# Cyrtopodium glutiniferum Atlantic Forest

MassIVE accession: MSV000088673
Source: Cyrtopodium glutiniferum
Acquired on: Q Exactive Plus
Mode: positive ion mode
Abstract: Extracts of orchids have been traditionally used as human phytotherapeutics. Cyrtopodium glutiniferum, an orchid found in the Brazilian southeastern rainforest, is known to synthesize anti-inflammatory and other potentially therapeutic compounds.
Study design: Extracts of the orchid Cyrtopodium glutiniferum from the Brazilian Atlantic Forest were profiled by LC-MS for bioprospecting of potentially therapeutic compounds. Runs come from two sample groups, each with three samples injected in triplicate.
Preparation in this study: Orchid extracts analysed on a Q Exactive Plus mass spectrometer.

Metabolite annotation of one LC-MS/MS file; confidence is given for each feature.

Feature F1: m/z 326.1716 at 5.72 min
95.061 4 C5H7N2+
98.985 68
110.072 100 C5H8N3+
111.075 6
156.077 44 C6H10N3O2+
174.993 15
251.001 9
280.166 9 C14H22N3O3+ (loss of CH2O2)
326.172 59 precursor
Which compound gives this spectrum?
C15H24N3O5+; most likely C15H23N3O5 as [M+H]+. No structure assigned. Likely class: Carboxylic acids and derivatives. Confidence 1.00.
Chance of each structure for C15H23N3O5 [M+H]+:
- O=C(O)CCCCCCCC(=O)NC(Cc1cnc[nH]1)C(=O)O (in silico) (13%)
- something else (87%)

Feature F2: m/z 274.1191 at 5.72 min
95.086 3
107.050 4
156.081 7 C11H10N+
169.076 35 C11H9N2+
170.080 5
184.076 17 C12H10NO+ (loss of C2H6N2O2)
187.050 5 C10H7N2O2+ (loss of C4H9NO)
201.103 7 C12H13N2O+ (loss of C2H3NO2)
215.082 100 C12H11N2O2+ (loss of C2H5NO)
216.085 17
229.062 8 C12H9N2O3+ (loss of C2H7N)
239.165 4
274.115 6
Best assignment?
C14H16N3O3+; most likely C14H15N3O3 as [M+H]+. No structure assigned. Confidence 0.86.
Chance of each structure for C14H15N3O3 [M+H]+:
- NC(=O)CC1NC(C(=O)O)Cc2c1[nH]c1ccccc21 (in silico) (20%)
- something else (80%)

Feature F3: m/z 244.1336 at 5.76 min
107.050 100 C7H7O+
108.053 9
121.065 53 C8H9O+
122.069 7
138.092 23 C8H12NO+
139.095 3
Annotation?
C15H18NO2+; most likely C15H17NO2 as [M+H]+. No structure assigned. Confidence 0.99.
Chance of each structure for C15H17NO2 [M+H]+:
- 4-[2-[(4-hydroxyphenyl)methylamino]ethyl]phenol, Oc1ccc(CCNCc2ccc(O)cc2)cc1 (22%)
- something else (78%)

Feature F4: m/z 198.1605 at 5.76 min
69.071 6 C5H9+
70.066 100 C4H8N+
71.069 6
72.045 3
74.097 64 C4H12N+
83.086 6 C6H11+
98.061 11 C5H8NO+
100.076 21 C5H10NO+ (loss of C5H10N2)
109.077 4
121.077 8 C7H9N2+ (loss of C3H11NO)
135.092 9 C8H11N2+ (loss of C2H9NO)
152.071 3
162.055 26
163.059 6
163.087 15
180.066 19
181.069 5
181.099 10
198.161 4 precursor
What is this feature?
Ion formula C10H20N3O+; adduct and structure open. This ion alone may not settle the call. Confidence 0.90.

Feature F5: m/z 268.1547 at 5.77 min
70.066 6 C4H8N+
81.034 5 C5H5O+
81.071 8 C6H9+
86.061 4 C4H8NO+
86.097 9 C5H12N+
89.060 4
93.070 4 C7H9+
95.050 4
95.086 5 C7H11+
107.050 12 C7H7O+
109.065 9 C7H9O+
121.066 4
123.081 5 C8H11O+
132.102 11 C6H14NO2+
133.065 4 C9H9O+
134.097 5 C9H12N+
137.060 100 C8H9O2+
138.064 11
145.065 4 C10H9O+
162.113 4
177.055 5
178.087 4 C10H12NO2+ (loss of C4H10O2)
179.070 5 C10H11O3+ (loss of C4H11NO)
205.100 5
233.116 9
251.103 5
251.128 8 C14H19O4+ (loss of NH3)
268.155 6 precursor
What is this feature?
Ion formula C14H22NO4+; adduct and structure open. Confidence 1.00.

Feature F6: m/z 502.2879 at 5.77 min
84.045 3
86.097 100 C5H12N+
87.100 4
102.055 5 C4H8NO2+
107.050 11 C7H7O+
129.066 4 C5H9N2O2+
130.050 5 C5H8NO3+
148.061 20 C5H10NO4+
157.134 3
170.045 5 C7H8NO4+
187.072 4 C7H11N2O4+
199.181 32 C11H23N2O+
200.185 3
205.082 15 C7H13N2O5+
227.176 17 C12H23N2O2+
276.120 24 C10H18N3O6+
298.213 12
355.234 4 C16H35O8+
502.288 36 precursor
Which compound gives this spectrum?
C22H40N5O8+; most likely C22H39N5O8 as [M+H]+. No structure assigned. Likely class: Polypeptides. Confidence 0.99.

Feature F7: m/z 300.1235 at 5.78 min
70.066 3 C4H8N+
73.029 18 C3H5O2+
84.082 4 C5H10N+
89.060 33
93.070 3 C7H9+
107.050 59 C7H7O+
108.053 2
121.065 19 C8H9O+
123.045 10 C7H7O2+
133.086 14
137.060 5 C8H9O2+
140.047 29 C7H8O3+•
147.065 2
155.071 50 C8H11O3+
164.071 7 C9H10NO2+
167.071 3 C9H11O3+
177.112 3
181.050 46 C9H9O4+
192.066 5 C10H10NO3+
193.074 21 C10H11NO3+•
194.082 43 C10H12NO3+
195.083 5
209.082 12 C11H13O4+ (loss of C6H5N)
227.092 43
282.112 16
283.115 8
283.176 34
300.123 100 precursor
Which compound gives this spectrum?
Ion formula C17H18NO4+; adduct and structure open. Confidence 0.99.

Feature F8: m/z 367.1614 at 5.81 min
97.029 3
108.045 4
126.055 4 C6H8NO2+
147.092 42 C9H11N2+
148.095 4
219.113 3
245.129 7 C14H17N2O2+
263.139 3
281.150 100 C14H21N2O4+ (loss of C2H2N2O2)
282.154 17
324.156 6 C15H22N3O5+ (loss of HNCO)
350.135 23
351.138 5
Best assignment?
C16H23N4O6+; most likely C16H22N4O6 as [M+H]+. No structure assigned. Likely class: Benzimidazoles. Confidence 0.91.

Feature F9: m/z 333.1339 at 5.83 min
70.066 3
107.050 7 C7H7O+
123.045 3 C7H7O2+
137.060 89 C8H9O2+
138.063 9
167.071 100 C9H11O3+
168.074 11
288.100 4
316.128 3
Annotation?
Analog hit: Epiafzelechin Trimethyl Ether | COc1ccc(C2Oc3cc(OC)cc(OC)c3CC2O)cc1 | [M+H]+ | delta +15.9949 | +O. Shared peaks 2, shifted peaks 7. So [M+H]+ of C18H20O6. The scaffold is a hypothesis.

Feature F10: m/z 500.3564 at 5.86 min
60.057 5
70.066 12 C4H8N+
72.082 20 C4H10N+
86.097 75 C5H12N+
87.100 4
112.087 3
115.087 4 C5H11N2O+
116.071 8 C5H10NO2+
130.098 3
156.114 10 C7H14N3O+
158.093 7 C6H12N3O2+
175.119 21 C6H15N4O2+
185.165 22 C10H21N2O+
186.169 2
213.160 11 C11H21N2O2+
271.177 11 C12H23N4O3+
500.357 100 precursor
What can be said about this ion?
Ion formula C23H46N7O5+; adduct and structure open. Likely class: Polypeptides. Confidence 0.99.

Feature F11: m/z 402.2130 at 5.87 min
58.066 4 C3H8N+
81.071 19 C6H9+
84.081 14 C5H10N+
95.086 3
99.045 6 C5H7O2+
101.024 5 C4H5O3+
102.092 11 C5H12NO+
107.050 5 C7H7O+
110.072 7
120.081 5 C8H10N+
123.117 33 C9H15+
124.121 4
145.050 47 C6H9O4+
146.053 3
162.076 4 C6H12NO4+
165.070 3
202.108 93 C9H16NO4+
203.111 11
228.123 4 C11H18NO4+
402.214 100 precursor
Best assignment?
C19H32NO8+; most likely C19H31NO8 as [M+H]+. No structure assigned. Likely class: Carboxylic acids and derivatives. Confidence 0.96.
Chance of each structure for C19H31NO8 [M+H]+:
- CC1(C)CC(OC(=O)CCC(=O)O)CC(C)(C)N1CCOC(=O)CCC(=O)O (in silico) (22%)
- something else (78%)

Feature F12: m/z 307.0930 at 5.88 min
71.087 9
107.050 4 C7H7O+
130.066 69 C9H8N+
131.069 8
132.045 15 C8H6NO+
146.060 6 C9H8NO+
149.024 11 C8H5O3+
157.076 92 C10H9N2+
158.060 100 C10H8NO+
159.064 16
173.071 4
175.087 56 C10H11N2O+
176.091 9
199.088 4
201.066 10 C11H9N2O2+
203.083 7 C11H11N2O2+
220.179 4
221.092 5 C11H13N2O3+ (loss of C3H2O3)
243.077 12 C13H11N2O3+ (loss of CH2O2 + H2O)
261.088 61 C13H13N2O4+ (loss of CH2O2)
262.091 9
271.073 4
289.083 30 C14H13N2O5+ (loss of H2O)
290.084 5
307.092 28 precursor
What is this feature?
C14H15N2O6+; most likely C14H14N2O6 as [M+H]+. No structure assigned. Confidence 0.96.

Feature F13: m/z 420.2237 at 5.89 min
69.034 9 C4H5O+
69.071 30 C5H9+
70.066 28 C4H8N+
84.082 11 C5H10N+
85.029 8 C4H5O2+
91.055 13 C7H7+
97.028 10 C5H5O2+
107.050 16 C7H7O+
112.076 37 C6H10NO+
117.070 8 C9H9+
123.045 8 C7H7O2+
127.039 9 C6H7O3+
128.071 8 C6H10NO2+
130.087 100 C6H12NO2+
131.049 15 C9H7O+
137.060 64 C8H9O2+
138.064 9
142.086 9 C7H12NO2+
145.065 9 C10H9O+
154.087 10 C8H12NO2+
163.076 11 C10H11O2+
190.108 13 C8H16NO4+
218.092 25
241.106 8
352.161 27
403.207 13
409.800 8
420.225 60 precursor
Which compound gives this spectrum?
Ion formula C19H34NO9+; adduct and structure open. This ion alone may not settle the call. Confidence 0.94.

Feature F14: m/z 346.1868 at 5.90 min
84.081 3
86.097 3
107.050 100 C7H7O+
108.053 9
110.072 6
137.060 7 C8H9O2+
185.072 8
211.088 15
235.087 6
239.081 15
240.134 6
257.093 8
258.124 3
283.108 7
285.088 6
314.111 7
329.114 70
329.153 3
329.208 3
Best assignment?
C16H28NO7+; most likely C16H24O7 as [M+NH4]+. No structure assigned. Confidence 0.93.
Chance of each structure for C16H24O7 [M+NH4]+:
- Rhododendrin, CC(CCc1ccc(O)cc1)OC1OC(CO)C(O)C(O)C1O (13%)
- something else (87%)

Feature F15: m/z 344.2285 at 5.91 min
87.045 3
89.060 100 C4H9O2+
90.064 5
107.071 5 C4H11O3+
133.086 40 C6H13O3+
177.113 9 C8H17O4+
191.071 5
313.108 7
327.202 86 C14H31O8+ (loss of NH3)
328.206 21
344.229 5 precursor
Annotation?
[M+NH4]+ of C14H30O8: heptaethylene glycol, OCCOCCOCCOCCOCCOCCOCCO, or an isomer much like it. Likely class: Organooxygen compounds. Confidence 0.96.
Chance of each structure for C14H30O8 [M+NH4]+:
- heptaethylene glycol, OCCOCCOCCOCCOCCOCCOCCO (47%)
- something else (53%)

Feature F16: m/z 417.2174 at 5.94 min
70.066 57 C4H8N+
86.097 6 C5H12N+
104.053 11 C4H10NS+
107.050 3
128.071 6 C6H10NO2+
172.116 10 C9H18NS+
173.093 100 C7H13N2O3+
174.096 8
217.137 10 C10H21N2OS+
245.132 3
359.133 10
What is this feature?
C18H33N4O5S+; most likely C18H32N4O5S as [M+H]+. No structure assigned. Likely class: Carboxylic acids and derivatives. Confidence 0.99.
Chance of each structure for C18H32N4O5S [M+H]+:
- CSCCC(N)C(=O)NC(CC(C)C)C(=O)N1CCCC1C(=O)NCC(=O)O (in silico) (9%)
- CCC(C)C(NC(=O)C(N)CCSC)C(=O)N1CCCC1C(=O)NCC(=O)O (in silico) (5%)
- something else (86%)

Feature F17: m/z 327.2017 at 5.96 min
89.060 100 C4H9O2+
90.064 5
98.985 6
133.086 53 C6H13O3+
134.090 4
177.113 17 C8H17O4+
221.138 3
239.149 3
283.176 3
327.203 46 precursor
Which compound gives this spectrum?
Ion formula C14H31O8+; adduct and structure open. Likely class: Organooxygen compounds. Confidence 1.00.

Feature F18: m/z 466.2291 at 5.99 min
70.066 21
81.070 6 C6H9+
84.045 10
84.081 7
85.029 9 C4H5O2+
85.065 10 C5H9O+
86.097 8
93.071 7 C7H9+
95.050 7 C6H7O+
107.050 19 C7H7O+
109.066 21 C7H9O+
124.075 14
127.075 19 C7H11O2+
130.050 8
137.060 21 C8H9O2+
147.077 20
187.112 7 C13H15O+
187.143 9
191.107 6 C12H15O2+
205.123 11 C13H17O2+
215.107 6
233.119 9 C14H17O3+
251.128 19
269.139 100 C14H21O5+
270.141 19
287.147 6
305.150 9
361.209 8
What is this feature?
Ion formula C20H36NO11+; adduct and structure open. Confidence 0.98.

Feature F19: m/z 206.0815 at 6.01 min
69.034 12 C4H5O+
70.066 100 C4H8N+
81.034 38 C5H5O+
88.022 16
91.055 13 C7H7+
97.029 9 C5H5O2+
105.071 18 C8H9+
116.053 41
117.070 18 C9H9+ (loss of C2H3NO3)
119.050 10 C8H7O+ (loss of C3H5NO2)
119.086 10 C9H11+ (loss of C2HNO3)
122.097 10 C8H12N+ (loss of C3O3)
132.081 18 C9H10N+ (loss of C2H2O3)
136.076 13 C8H10NO+ (loss of C3H2O2)
145.065 28 C10H9O+ (loss of CH3NO2)
147.045 11 C9H7O2+ (loss of C2H5NO)
147.081 13 C10H11O+ (loss of CHNO2)
147.117 10
150.027 10
150.092 60 C9H12NO+ (loss of C2O2)
160.076 25 C10H10NO+ (loss of CH2O2)
161.060 11 C10H9O2+ (loss of CH3NO)
161.096 11
164.107 17
178.086 16 C10H12NO2+ (loss of CO)
188.070 35
189.105 11
206.081 77 precursor
Which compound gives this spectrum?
Ion formula C11H12NO3+; adduct and structure open. Confidence 0.98.

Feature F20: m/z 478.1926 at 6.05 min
69.034 4
70.066 30
72.081 3
84.081 3
85.029 4
86.097 4
98.061 4
107.050 11 C7H7O+
110.060 3
116.071 14
120.081 4
128.071 4
137.060 100 C8H9O2+
138.064 4
141.102 6
213.124 6
271.096 14
310.176 11
433.149 12
434.153 4
471.172 3
Best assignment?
Ion formula C20H32NO12+; adduct and structure open. Likely class: Organooxygen compounds. Confidence 1.00.

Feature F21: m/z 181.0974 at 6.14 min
72.081 1
80.050 1
93.070 1
94.066 1
112.967 1
121.066 1
122.061 5 C7H8NO+ (loss of C2H5NO)
122.084 5 C7H10N2+•
135.092 28 C8H11N2+ (loss of CH2O2)
136.076 7 C8H10NO+ (loss of CH3NO)
136.099 7
137.108 2 C8H13N2+ (loss of CO2)
139.087 2 C7H11N2O+ (loss of C2H2O)
140.034 2
154.087 1 C8H12NO2+ (loss of HCN)
163.087 27 C9H11N2O+ (loss of H2O)
164.035 1
164.071 4 C9H10NO2+ (loss of NH3)
164.090 4
164.107 4
181.098 100 precursor
Which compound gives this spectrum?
Ion formula C9H13N2O2+; adduct and structure open. Confidence 1.00.

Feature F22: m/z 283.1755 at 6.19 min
70.066 7
73.029 4
84.045 3
86.097 4
87.045 3 C4H7O2+
89.060 100 C4H9O2+
90.064 4
107.050 5
107.071 5
112.076 5
114.962 23
123.044 5
133.086 48 C6H13O3+
171.024 3
177.113 11 C8H17O4+
197.129 4
239.149 6
243.133 3
283.175 24 precursor
Identity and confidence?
Tentative: Hexaethylene glycol (C12H26O7, [M+H]+), OCCOCCOCCOCCOCCOCCO, or a close isomer. (Organic oxygen compounds / Organooxygen compounds)
